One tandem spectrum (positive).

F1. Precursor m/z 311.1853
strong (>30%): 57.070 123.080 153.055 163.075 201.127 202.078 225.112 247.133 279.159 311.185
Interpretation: Composition C17H27O5+; not identified further. Eluted at 8.1 min.
Peak assignments: 57.070 C4H9+; 153.055 C8H9O3+ loss of C9H18O2; 163.075 C10H11O2+ loss of C7H16O3; 201.127 C14H17O+ loss of C3H10O4; 225.112 C12H17O4+ loss of C5H10O; 247.133 C15H19O3+ loss of C2H8O2; 279.159 C16H23O4+ loss of CH4O; 311.185 precursor

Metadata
Instrument: Orbitrap Exploris 120
Preparation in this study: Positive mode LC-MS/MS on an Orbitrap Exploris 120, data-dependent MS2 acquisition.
Study design: Interlaboratory LC-MS comparison of marine dissolved organic matter and algal extracts. Samples include an algal extract, a marine DOM sample, and mixtures of the two at different ratios, measured in triplicate with blanks and QC.
Material: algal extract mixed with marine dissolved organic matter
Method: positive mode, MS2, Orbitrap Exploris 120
Title: DOM Interlab LCMS Study - Lab 19
Repository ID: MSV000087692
